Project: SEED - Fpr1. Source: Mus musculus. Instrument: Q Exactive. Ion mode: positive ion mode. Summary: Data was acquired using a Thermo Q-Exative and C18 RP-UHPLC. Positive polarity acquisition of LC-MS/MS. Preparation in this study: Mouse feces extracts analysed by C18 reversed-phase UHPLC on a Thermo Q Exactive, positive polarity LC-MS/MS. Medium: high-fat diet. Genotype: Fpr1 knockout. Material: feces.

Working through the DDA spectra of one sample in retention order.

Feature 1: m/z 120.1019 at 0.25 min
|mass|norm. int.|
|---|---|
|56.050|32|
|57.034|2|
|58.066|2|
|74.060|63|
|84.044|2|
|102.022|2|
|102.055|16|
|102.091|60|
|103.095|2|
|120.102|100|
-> The ion is C5H14NO2+. Confidence 0.99.
Assigned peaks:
  m/z 56.050 C3H6N+
  m/z 74.060 C3H8NO+
  m/z 102.091 C5H12NO+
  m/z 120.102 C5H14NO2+ (precursor)

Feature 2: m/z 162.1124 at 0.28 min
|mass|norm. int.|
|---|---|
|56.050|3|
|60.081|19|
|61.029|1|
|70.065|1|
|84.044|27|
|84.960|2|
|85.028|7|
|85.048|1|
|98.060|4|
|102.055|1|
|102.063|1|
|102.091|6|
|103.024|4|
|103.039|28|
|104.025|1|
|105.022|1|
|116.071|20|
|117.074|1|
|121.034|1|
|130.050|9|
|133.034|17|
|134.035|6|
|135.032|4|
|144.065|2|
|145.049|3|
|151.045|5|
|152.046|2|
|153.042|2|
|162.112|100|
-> The ion is C7H16NO3+. Confidence 1.00.
Assigned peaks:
  m/z 56.050 C3H6N+
  m/z 60.081 C3H10N+
  m/z 84.044 C4H6NO+
  m/z 85.028 C4H5O2+
  m/z 98.060 C5H8NO+
  m/z 102.055 C4H8NO2+
  m/z 102.091 C5H12NO+
  m/z 103.039 C4H7O3+
  m/z 116.071 C5H10NO2+
  m/z 162.112 C7H16NO3+ (precursor)

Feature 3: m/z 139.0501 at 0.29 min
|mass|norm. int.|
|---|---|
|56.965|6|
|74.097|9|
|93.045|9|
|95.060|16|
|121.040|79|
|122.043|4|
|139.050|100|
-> [M+H]+, C6H6N2O2, O=C(O)C=Cc1cnc[nH]1, Urocanic acid [level 2]. Belongs to Organoheterocyclic compounds / Azoles.
Assigned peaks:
  m/z 93.045 C5H5N2+
  m/z 95.060 C5H7N2+
  m/z 121.040 C6H5N2O+
  m/z 139.050 C6H7N2O2+ (precursor)

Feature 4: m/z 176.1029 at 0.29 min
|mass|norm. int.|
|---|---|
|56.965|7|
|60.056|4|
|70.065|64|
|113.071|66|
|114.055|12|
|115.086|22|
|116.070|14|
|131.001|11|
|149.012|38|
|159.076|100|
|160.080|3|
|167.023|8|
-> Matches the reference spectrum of Citrulline. Formula C6H13N3O3, ion [M+H]+, structure NC(=O)NCCCC(N)C(=O)O. Belongs to Organic acids and derivatives > Carboxylic acids and derivatives.
Assigned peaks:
  m/z 70.065 C4H8N+
  m/z 113.071 C5H9N2O+
  m/z 114.055 C5H8NO2+
  m/z 115.086 C5H11N2O+
  m/z 116.070 C5H10NO2+ from *CCCC(N)C(=O)O
  m/z 159.076 C6H11N2O3+

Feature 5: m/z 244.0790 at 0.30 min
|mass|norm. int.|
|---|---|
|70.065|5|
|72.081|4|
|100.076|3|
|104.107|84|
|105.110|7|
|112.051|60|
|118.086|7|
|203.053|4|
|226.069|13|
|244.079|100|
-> C8H15NNaO6+; most likely C8H15NO6 as [M+Na]+. No structure assigned. Confidence 0.92.
Assigned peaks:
  m/z 70.065 C4H8N+
  m/z 72.081 C4H10N+
  m/z 104.107 C5H14NO+
  m/z 118.086 C5H12NO2+
  m/z 203.053 C6H12NaO6+
  m/z 226.069 C8H13NNaO5+
  m/z 244.079 C8H15NNaO6+ (precursor)
Candidates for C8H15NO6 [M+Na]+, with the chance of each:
  8% N-acetylglucosamine, CC(=O)NC1C(O)OC(CO)C(O)C1O
  7% N-Acetyl-D-Mannosamine, CC(=O)NC(C=O)C(O)C(O)C(O)CO
  85% none of these

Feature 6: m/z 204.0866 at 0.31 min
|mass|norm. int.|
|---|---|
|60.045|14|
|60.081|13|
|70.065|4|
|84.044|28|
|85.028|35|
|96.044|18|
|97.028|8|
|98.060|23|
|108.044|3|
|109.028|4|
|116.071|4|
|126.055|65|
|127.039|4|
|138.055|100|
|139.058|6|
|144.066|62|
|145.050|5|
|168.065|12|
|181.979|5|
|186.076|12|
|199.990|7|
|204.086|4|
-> The ion is C8H14NO5+. Likely class: Organooxygen compounds. May be an in-source fragment. Confidence 1.00.
Assigned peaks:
  m/z 60.045 C2H6NO+
  m/z 60.081 C3H10N+
  m/z 84.044 C4H6NO+
  m/z 85.028 C4H5O2+
  m/z 96.044 C5H6NO+
  m/z 97.028 C5H5O2+
  m/z 98.060 C5H8NO+
  m/z 109.028 C6H5O2+
  m/z 126.055 C6H8NO2+
  m/z 127.039 C6H7O3+
  m/z 138.055 C7H8NO2+
  m/z 144.066 C6H10NO3+
  m/z 145.050 C6H9O4+
  m/z 168.065 C8H10NO3+
  m/z 186.076 C8H12NO4+
  m/z 204.086 C8H14NO5+ (precursor)

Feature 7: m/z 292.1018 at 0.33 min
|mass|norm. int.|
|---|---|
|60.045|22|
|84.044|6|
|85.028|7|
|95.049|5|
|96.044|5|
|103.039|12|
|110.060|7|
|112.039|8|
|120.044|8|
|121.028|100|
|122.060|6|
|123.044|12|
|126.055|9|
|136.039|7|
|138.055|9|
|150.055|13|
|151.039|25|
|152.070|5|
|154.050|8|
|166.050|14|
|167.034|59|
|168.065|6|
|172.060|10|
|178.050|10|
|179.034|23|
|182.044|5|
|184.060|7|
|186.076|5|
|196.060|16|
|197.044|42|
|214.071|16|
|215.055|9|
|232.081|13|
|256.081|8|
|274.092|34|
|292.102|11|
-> [M+H-H2O]+ of N-acetylneuraminate (C11H19NO9); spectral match. CC(=O)NC1C(O)CC(O)(C(=O)O)OC1C(O)C(O)CO. (Organooxygen compounds).
Assigned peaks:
  m/z 60.045 C2H6NO+
  m/z 84.044 C4H6NO+
  m/z 85.028 C4H5O2+
  m/z 103.039 C4H7O3+
  m/z 110.060 C6H8NO+
  m/z 112.039 C5H6NO2+
  m/z 120.044 C7H6NO+
  m/z 121.028 C7H5O2+
  m/z 122.060 C7H8NO+
  m/z 123.044 C7H7O2+
  m/z 126.055 C6H8NO2+
  m/z 136.039 C7H6NO2+
  m/z 138.055 C7H8NO2+
  m/z 150.055 C8H8NO2+
  m/z 151.039 C8H7O3+
  m/z 154.050 C7H8NO3+
  m/z 166.050 C8H8NO3+
  m/z 167.034 C8H7O4+
  m/z 168.065 C8H10NO3+
  m/z 172.060 C7H10NO4+
  m/z 178.050 C9H8NO3+
  m/z 179.034 C9H7O4+
  m/z 182.044 C8H8NO4+
  m/z 184.060 C8H10NO4+
  m/z 186.076 C8H12NO4+
  m/z 196.060 C9H10NO4+
  m/z 197.044 C9H9O5+
  m/z 214.071 C9H12NO5+
  m/z 232.081 C9H14NO6+
  m/z 274.092 C11H16NO7+
  m/z 292.102 C11H18NO8+ (precursor)

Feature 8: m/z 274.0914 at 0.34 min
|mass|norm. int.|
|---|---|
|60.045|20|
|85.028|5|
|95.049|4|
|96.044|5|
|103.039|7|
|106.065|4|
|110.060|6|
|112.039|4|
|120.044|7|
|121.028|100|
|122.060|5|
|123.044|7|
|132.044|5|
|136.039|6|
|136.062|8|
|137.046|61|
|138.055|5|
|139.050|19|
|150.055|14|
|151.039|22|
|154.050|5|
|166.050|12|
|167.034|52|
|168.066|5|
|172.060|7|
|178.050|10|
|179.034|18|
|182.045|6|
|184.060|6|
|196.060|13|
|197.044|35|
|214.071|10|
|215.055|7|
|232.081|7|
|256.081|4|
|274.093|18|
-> The ion is C11H16NO7+. Confidence 1.00. Possibly an in-source product of 7.
Assigned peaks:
  m/z 60.045 C2H6NO+
  m/z 85.028 C4H5O2+
  m/z 95.049 C6H7O+
  m/z 96.044 C5H6NO+
  m/z 103.039 C4H7O3+
  m/z 106.065 C7H8N+
  m/z 110.060 C6H8NO+
  m/z 112.039 C5H6NO2+
  m/z 120.044 C7H6NO+
  m/z 121.028 C7H5O2+
  m/z 122.060 C7H8NO+
  m/z 123.044 C7H7O2+
  m/z 132.044 C8H6NO+
  m/z 136.039 C7H6NO2+
  m/z 138.055 C7H8NO2+
  m/z 150.055 C8H8NO2+
  m/z 151.039 C8H7O3+
  m/z 154.050 C7H8NO3+
  m/z 166.050 C8H8NO3+
  m/z 167.034 C8H7O4+
  m/z 168.066 C8H10NO3+
  m/z 172.060 C7H10NO4+
  m/z 178.050 C9H8NO3+
  m/z 179.034 C9H7O4+
  m/z 182.045 C8H8NO4+
  m/z 184.060 C8H10NO4+
  m/z 196.060 C9H10NO4+
  m/z 197.044 C9H9O5+
  m/z 214.071 C9H12NO5+
  m/z 215.055 C9H11O6+
  m/z 232.081 C9H14NO6+
  m/z 256.081 C11H14NO6+
  m/z 274.093 C11H16NO7+ (precursor)

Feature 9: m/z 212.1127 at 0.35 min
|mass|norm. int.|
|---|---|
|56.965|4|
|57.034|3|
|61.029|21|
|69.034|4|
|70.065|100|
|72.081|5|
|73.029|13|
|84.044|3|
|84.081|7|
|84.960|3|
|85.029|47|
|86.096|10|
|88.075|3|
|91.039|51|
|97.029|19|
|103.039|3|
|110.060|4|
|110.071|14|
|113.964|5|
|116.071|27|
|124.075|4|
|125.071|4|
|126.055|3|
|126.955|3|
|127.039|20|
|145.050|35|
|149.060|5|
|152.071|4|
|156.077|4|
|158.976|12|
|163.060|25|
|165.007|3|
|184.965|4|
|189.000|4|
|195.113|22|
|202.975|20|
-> The ion is C7H18NO6+. Confidence 0.99.
Assigned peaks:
  m/z 61.029 C2H5O2+
  m/z 69.034 C4H5O+
  m/z 73.029 C3H5O2+
  m/z 85.029 C4H5O2+
  m/z 91.039 C3H7O3+
  m/z 97.029 C5H5O2+
  m/z 127.039 C6H7O3+
  m/z 145.050 C6H9O4+
  m/z 163.060 C6H11O5+

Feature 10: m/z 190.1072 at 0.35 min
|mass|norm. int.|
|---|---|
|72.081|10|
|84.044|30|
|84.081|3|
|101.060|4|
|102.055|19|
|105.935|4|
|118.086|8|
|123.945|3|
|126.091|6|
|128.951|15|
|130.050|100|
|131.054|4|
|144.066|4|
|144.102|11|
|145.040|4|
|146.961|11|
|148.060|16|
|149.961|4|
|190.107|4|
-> The ion is C8H16NO4+. Likely class: Carboxylic acids and derivatives. Confidence 1.00.
Assigned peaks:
  m/z 72.081 C4H10N+
  m/z 84.044 C4H6NO+
  m/z 101.060 C5H9O2+
  m/z 102.055 C4H8NO2+
  m/z 118.086 C5H12NO2+
  m/z 126.091 C7H12NO+
  m/z 130.050 C5H8NO3+
  m/z 144.102 C7H14NO2+
  m/z 148.060 C5H10NO4+
  m/z 190.107 C8H16NO4+ (precursor)

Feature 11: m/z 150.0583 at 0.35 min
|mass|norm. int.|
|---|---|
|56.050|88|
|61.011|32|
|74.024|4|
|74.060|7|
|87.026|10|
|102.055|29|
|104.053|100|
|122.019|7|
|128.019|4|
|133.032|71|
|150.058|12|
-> [M+H]+ of Methionine (C5H11NO2S); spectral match. CSCCC(N)C(=O)O.
Assigned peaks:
  m/z 56.050 C3H6N+
  m/z 61.011 C2H5S+
  m/z 74.024 C2H4NO2+
  m/z 74.060 C3H8NO+
  m/z 87.026 C4H7S+
  m/z 102.055 C4H8NO2+
  m/z 104.053 C4H10NS+
  m/z 133.032 C5H9O2S+
  m/z 150.058 C5H12NO2S+ (precursor)

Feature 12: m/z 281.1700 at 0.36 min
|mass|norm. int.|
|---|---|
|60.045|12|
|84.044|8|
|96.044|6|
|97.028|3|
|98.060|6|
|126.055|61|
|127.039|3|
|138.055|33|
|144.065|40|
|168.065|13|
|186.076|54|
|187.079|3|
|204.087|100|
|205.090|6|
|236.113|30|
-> C11H25N2O6+; most likely C11H21NO6 as [M+NH4]+. No structure assigned. Confidence 0.92.
Assigned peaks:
  m/z 60.045 C2H6NO+
  m/z 84.044 C4H6NO+
  m/z 96.044 C5H6NO+
  m/z 98.060 C5H8NO+
  m/z 126.055 C6H8NO2+
  m/z 138.055 C7H8NO2+
  m/z 144.065 C6H10NO3+
  m/z 168.065 C8H10NO3+
  m/z 186.076 C8H12NO4+
  m/z 204.087 C8H14NO5+
  m/z 236.113 C9H18NO6+
Candidates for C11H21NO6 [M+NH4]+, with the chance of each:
  41% CC(=O)NC1C(OC(C)C)OC(CO)C(O)C1O
  26% CCCOC1OC(CO)C(O)C(O)C1NC(C)=O
  33% none of these

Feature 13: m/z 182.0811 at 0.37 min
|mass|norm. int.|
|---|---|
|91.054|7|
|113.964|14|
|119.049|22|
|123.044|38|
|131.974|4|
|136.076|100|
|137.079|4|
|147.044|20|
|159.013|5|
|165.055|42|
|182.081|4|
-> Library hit: Tyrosine; C9H11NO3; [M+H]+; O=C(O)C(N)Cc1ccc(O)cc1.
Assigned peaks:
  m/z 91.054 C7H7+
  m/z 119.049 C8H7O+
  m/z 123.044 C7H7O2+
  m/z 136.076 C8H10NO+
  m/z 147.044 C9H7O2+
  m/z 165.055 C9H9O3+
  m/z 182.081 C9H12NO3+ (precursor)

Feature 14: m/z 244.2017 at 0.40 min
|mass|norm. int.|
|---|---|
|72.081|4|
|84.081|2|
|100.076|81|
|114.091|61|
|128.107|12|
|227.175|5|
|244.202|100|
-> The ion is C12H26N3O2+. Confidence 1.00.
Assigned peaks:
  m/z 72.081 C4H10N+
  m/z 100.076 C5H10NO+
  m/z 114.091 C6H12NO+
  m/z 128.107 C7H14NO+
  m/z 227.175 C12H23N2O2+
  m/z 244.202 C12H26N3O2+ (precursor)

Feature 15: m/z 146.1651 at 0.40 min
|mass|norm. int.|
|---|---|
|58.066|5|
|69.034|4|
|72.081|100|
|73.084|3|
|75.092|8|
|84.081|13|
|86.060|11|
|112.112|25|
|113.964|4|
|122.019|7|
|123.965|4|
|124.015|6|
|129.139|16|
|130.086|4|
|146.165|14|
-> Neutral formula C7H19N3 ([M+H]+); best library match spermidine, SMILES NCCCCNCCCN. (Organonitrogen compounds).
Assigned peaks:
  m/z 58.066 C3H8N+
  m/z 72.081 C4H10N+ from *CCCCN
  m/z 75.092 C3H11N2+
  m/z 129.139 C7H17N2+
  m/z 146.165 C7H20N3+ (precursor)

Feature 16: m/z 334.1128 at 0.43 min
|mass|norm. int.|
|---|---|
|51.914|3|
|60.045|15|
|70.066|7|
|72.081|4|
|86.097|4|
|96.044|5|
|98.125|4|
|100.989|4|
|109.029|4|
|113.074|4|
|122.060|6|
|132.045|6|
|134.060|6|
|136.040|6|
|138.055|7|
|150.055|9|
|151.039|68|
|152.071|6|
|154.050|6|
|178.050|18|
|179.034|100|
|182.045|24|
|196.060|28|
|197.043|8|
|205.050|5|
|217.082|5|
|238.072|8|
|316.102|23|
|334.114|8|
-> The ion is C13H20NO9+. Confidence 0.99.
Assigned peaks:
  m/z 60.045 C2H6NO+
  m/z 70.066 C4H8N+
  m/z 72.081 C4H10N+
  m/z 96.044 C5H6NO+
  m/z 122.060 C7H8NO+
  m/z 132.045 C8H6NO+
  m/z 134.060 C8H8NO+
  m/z 136.040 C7H6NO2+
  m/z 138.055 C7H8NO2+
  m/z 150.055 C8H8NO2+
  m/z 151.039 C8H7O3+
  m/z 152.071 C8H10NO2+
  m/z 154.050 C7H8NO3+
  m/z 178.050 C9H8NO3+
  m/z 179.034 C9H7O4+
  m/z 182.045 C8H8NO4+
  m/z 196.060 C9H10NO4+
  m/z 205.050 C11H9O4+
  m/z 238.072 C11H12NO5+
  m/z 316.102 C13H18NO8+
  m/z 334.114 C13H20NO9+ (precursor)

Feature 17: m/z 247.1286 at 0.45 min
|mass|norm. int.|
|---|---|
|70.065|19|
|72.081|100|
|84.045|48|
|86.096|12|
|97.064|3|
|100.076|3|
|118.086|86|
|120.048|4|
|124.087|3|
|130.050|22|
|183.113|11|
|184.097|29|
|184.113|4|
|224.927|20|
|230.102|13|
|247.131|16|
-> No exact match. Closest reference: gamma-Glutamylleucine, CC(C)CC(NC(=O)CCC(N)C(=O)O)C(=O)O ([M+H]+ 261.1445), shifted by -14.0157 (-CH2). That gives C10H18N2O5 ([M+H]+). Most simply one CH2 fewer (demethylated form or lower homolog), position undetermined. The link is tentative.
Assigned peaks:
  m/z 72.081 C4H10N+
  m/z 84.045 C4H6NO+
  m/z 86.096 C5H12N+
  m/z 118.086 C5H12NO2+
  m/z 130.050 C5H8NO3+
  m/z 184.097 C9H14NO3+
  m/z 230.102 C10H16NO5+
  m/z 247.131 C10H19N2O5+ (precursor)

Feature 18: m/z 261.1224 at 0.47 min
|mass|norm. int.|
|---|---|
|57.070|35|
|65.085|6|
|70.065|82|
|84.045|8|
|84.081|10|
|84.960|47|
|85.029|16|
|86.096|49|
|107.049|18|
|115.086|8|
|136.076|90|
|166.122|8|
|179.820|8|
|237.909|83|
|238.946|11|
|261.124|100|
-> cyclo(tyrosyl-prolyl), O=C1NC(Cc2ccc(O)cc2)C(=O)N2CCCC12 or a close isomer (C14H16N2O3, [M+H]+). Likely class: Carboxylic acids and derivatives. Confidence 0.92.
Assigned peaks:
  m/z 57.070 C4H9+
  m/z 70.065 C4H8N+
  m/z 84.045 C4H6NO+
  m/z 84.081 C5H10N+
  m/z 85.029 C4H5O2+
  m/z 86.096 C5H12N+
  m/z 107.049 C7H7O+
  m/z 115.086 C5H11N2O+
  m/z 136.076 C8H10NO+
  m/z 261.124 C14H17N2O3+ (precursor)
Candidates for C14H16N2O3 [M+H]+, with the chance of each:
  92% cyclo(tyrosyl-prolyl), O=C1NC(Cc2ccc(O)cc2)C(=O)N2CCCC12
  8% none of these
